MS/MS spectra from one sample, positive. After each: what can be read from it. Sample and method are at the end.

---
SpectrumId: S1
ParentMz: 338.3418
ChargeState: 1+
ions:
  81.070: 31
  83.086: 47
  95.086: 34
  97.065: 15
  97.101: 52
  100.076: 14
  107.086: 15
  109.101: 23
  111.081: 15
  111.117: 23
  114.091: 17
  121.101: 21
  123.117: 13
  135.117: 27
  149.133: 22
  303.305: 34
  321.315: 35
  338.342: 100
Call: Ion C22H44NO+, likely [M+H]+ of C22H43NO; structure open. Likely class: Fatty Acyls. RT 12.5 min.
Fragment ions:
m/z 81.070 C6H9+
m/z 83.086 C6H11+
m/z 95.086 C7H11+
m/z 97.065 C6H9O+
m/z 97.101 C7H13+
m/z 100.076 C5H10NO+
m/z 107.086 C8H11+
m/z 109.101 C8H13+
m/z 111.081 C7H11O+
m/z 111.117 C8H15+
m/z 114.091 C6H12NO+
m/z 121.101 C9H13+
m/z 123.117 C9H15+
m/z 135.117 C10H15+
m/z 149.133 C11H17+
m/z 303.305 C22H39+
m/z 321.315 C22H41O+
m/z 338.342 C22H44NO+ precursor

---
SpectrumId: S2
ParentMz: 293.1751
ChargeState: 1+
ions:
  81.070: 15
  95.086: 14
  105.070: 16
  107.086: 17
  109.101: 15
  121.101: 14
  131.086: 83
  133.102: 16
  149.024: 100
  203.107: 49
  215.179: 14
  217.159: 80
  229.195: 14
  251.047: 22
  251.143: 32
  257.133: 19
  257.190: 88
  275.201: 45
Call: Ion C17H25O4+, likely [M+H]+ of C17H24O4; structure open. RT 9.9 min.
Fragment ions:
m/z 81.070 C6H9+
m/z 95.086 C7H11+
m/z 105.070 C8H9+
m/z 107.086 C8H11+
m/z 109.101 C8H13+
m/z 121.101 C9H13+
m/z 131.086 C10H11+
m/z 133.102 C10H13+
m/z 149.024 C8H5O3+
m/z 203.107 C13H15O2+
m/z 215.179 C16H23+
m/z 217.159 C15H21O+

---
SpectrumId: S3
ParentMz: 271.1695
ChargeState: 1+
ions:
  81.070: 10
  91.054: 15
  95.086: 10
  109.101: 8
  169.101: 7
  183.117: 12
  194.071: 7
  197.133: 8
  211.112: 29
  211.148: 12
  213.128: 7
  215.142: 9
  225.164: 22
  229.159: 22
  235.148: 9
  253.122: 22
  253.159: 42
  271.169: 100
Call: Ion formula C18H23O2+; adduct and structure open. RT 9.9 min.
Fragment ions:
m/z 81.070 C6H9+
m/z 91.054 C7H7+
m/z 95.086 C7H11+
m/z 109.101 C8H13+
m/z 169.101 C13H13+
m/z 183.117 C14H15+
m/z 197.133 C15H17+
m/z 211.112 C15H15O+
m/z 211.148 C16H19+
m/z 213.128 C15H17O+
m/z 215.142 C15H19O+
m/z 225.164 C17H21+
m/z 229.159 C16H21O+
m/z 235.148 C18H19+
m/z 253.159 C18H21O+
m/z 271.169 C18H23O2+ precursor

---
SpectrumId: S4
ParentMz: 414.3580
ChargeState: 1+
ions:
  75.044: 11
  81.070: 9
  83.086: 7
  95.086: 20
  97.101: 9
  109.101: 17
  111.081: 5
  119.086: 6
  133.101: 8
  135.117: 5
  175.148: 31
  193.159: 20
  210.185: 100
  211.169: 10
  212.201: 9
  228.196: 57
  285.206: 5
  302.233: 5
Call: Best ion formula, uncertain: C24H48NO4+. RT 11.3 min.
Fragment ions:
m/z 75.044 C3H7O2+
m/z 81.070 C6H9+
m/z 83.086 C6H11+
m/z 95.086 C7H11+
m/z 97.101 C7H13+
m/z 109.101 C8H13+
m/z 111.081 C7H11O+
m/z 119.086 C9H11+
m/z 133.101 C10H13+
m/z 135.117 C10H15+
m/z 175.148 C13H19+
m/z 193.159 C13H21O+
m/z 210.185 C13H24NO+
m/z 211.169 C13H23O2+
m/z 212.201 C13H26NO+
m/z 228.196 C13H26NO2+
m/z 285.206 C16H29O4+
m/z 302.233 C16H32NO4+

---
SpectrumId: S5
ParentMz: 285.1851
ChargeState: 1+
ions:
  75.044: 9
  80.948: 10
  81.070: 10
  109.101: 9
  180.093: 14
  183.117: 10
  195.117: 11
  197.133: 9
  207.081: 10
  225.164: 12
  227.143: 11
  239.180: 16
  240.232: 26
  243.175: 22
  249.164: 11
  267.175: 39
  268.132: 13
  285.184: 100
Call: Ion formula C19H25O2+; adduct and structure open. RT 10.3 min.
Fragment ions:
m/z 75.044 C3H7O2+
m/z 81.070 C6H9+
m/z 109.101 C8H13+
m/z 180.093 C14H12+•
m/z 183.117 C14H15+
m/z 195.117 C15H15+
m/z 197.133 C15H17+
m/z 225.164 C17H21+
m/z 227.143 C16H19O+
m/z 239.180 C18H23+
m/z 243.175 C17H23O+
m/z 249.164 C19H21+
m/z 267.175 C19H23O+
m/z 285.184 C19H25O2+ precursor
Structure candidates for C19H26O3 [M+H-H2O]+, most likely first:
formestane, CC12CCC3C(CCC4=C(O)C(=O)CCC43C)C1CCC2=O: 0.13
something else: 0.87

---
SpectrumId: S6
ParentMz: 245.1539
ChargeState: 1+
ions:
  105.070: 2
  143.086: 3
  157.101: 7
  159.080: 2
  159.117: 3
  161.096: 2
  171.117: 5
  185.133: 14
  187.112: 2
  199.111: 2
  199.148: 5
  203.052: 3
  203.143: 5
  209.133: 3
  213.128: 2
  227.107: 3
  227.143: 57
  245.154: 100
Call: Ion formula C16H21O2+; adduct and structure open. RT 10.0 min.
Fragment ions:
m/z 143.086 C11H11+
m/z 157.101 C12H13+
m/z 159.117 C12H15+
m/z 161.096 C11H13O+
m/z 171.117 C13H15+
m/z 185.133 C14H17+
m/z 187.112 C13H15O+
m/z 199.148 C15H19+
m/z 203.143 C14H19O+
m/z 209.133 C16H17+
m/z 213.128 C15H17O+
m/z 227.143 C16H19O+
m/z 245.154 C16H21O2+ precursor

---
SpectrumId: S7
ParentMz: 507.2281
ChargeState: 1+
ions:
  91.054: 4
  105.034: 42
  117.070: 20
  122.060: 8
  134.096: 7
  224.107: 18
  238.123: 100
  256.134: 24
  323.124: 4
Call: [M+H]+ of Asperphenamate (C32H30N2O4); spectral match. C(=O)(NC(COC(=O)C(Cc1ccccc1)NC(=O)c1ccccc1)Cc1ccccc1)c1ccccc1. Belongs to Carboxylic acids and derivatives. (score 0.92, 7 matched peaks). RT 10.2 min.
Fragment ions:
m/z 105.034 C7H5O+ benzoyl
m/z 117.070 C9H9+
m/z 122.060 C7H8NO+
m/z 134.096 C9H12N+
m/z 224.107 C15H14NO+
m/z 238.123 C16H16NO+
m/z 256.134 C16H18NO2+

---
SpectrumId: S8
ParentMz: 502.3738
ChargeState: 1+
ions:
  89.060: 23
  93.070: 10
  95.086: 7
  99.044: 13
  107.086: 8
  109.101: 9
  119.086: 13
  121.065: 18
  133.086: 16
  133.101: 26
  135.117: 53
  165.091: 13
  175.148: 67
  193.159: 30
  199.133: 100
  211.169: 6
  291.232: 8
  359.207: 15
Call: Best ion formula, uncertain: C27H52NO7+. RT 10.8 min.
Fragment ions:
m/z 93.070 C7H9+
m/z 95.086 C7H11+
m/z 99.044 C5H7O2+
m/z 107.086 C8H11+
m/z 109.101 C8H13+
m/z 119.086 C9H11+
m/z 121.065 C8H9O+
m/z 133.101 C10H13+
m/z 135.117 C10H15+
m/z 165.091 C10H13O2+
m/z 175.148 C13H19+
m/z 193.159 C13H21O+
m/z 199.133 C11H19O3+
m/z 211.169 C13H23O2+
m/z 359.207 C18H31O7+

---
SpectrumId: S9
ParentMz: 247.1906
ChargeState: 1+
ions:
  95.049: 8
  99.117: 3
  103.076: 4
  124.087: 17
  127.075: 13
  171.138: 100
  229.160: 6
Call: Ion C13H27O4+, likely [M+H]+ of C13H26O4; structure open. RT 10.1 min.
Fragment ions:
m/z 95.049 C6H7O+
m/z 127.075 C7H11O2+
m/z 171.138 C10H19O2+

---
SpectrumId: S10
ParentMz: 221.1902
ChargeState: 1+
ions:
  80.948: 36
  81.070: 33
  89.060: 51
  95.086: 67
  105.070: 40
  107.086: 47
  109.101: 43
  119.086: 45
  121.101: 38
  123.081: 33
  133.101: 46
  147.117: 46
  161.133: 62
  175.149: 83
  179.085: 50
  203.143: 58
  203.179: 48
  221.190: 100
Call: Ion formula C15H25O+; adduct and structure open. RT 10.0 min.
Fragment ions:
m/z 81.070 C6H9+
m/z 95.086 C7H11+
m/z 105.070 C8H9+
m/z 107.086 C8H11+
m/z 109.101 C8H13+
m/z 119.086 C9H11+
m/z 121.101 C9H13+
m/z 123.081 C8H11O+
m/z 133.101 C10H13+
m/z 147.117 C11H15+
m/z 161.133 C12H17+
m/z 175.149 C13H19+
m/z 203.179 C15H23+
m/z 221.190 C15H25O+ precursor

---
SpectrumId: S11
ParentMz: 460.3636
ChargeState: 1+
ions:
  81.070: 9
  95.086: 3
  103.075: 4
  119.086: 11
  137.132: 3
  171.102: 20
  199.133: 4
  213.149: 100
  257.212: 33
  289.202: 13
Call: Best ion formula, uncertain: C25H50NO6+. RT 11.5 min.
Fragment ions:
m/z 81.070 C6H9+
m/z 119.086 C9H11+
m/z 171.102 C9H15O3+
m/z 199.133 C11H19O3+
m/z 213.149 C12H21O3+
m/z 257.212 C15H29O3+
m/z 289.202 C15H29O5+

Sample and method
Source given for the study: environmental samples
Instrument: Q Exactive
Sample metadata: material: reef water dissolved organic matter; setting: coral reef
Project: Moorea2021 Diel PearlJam Recharge
Accession: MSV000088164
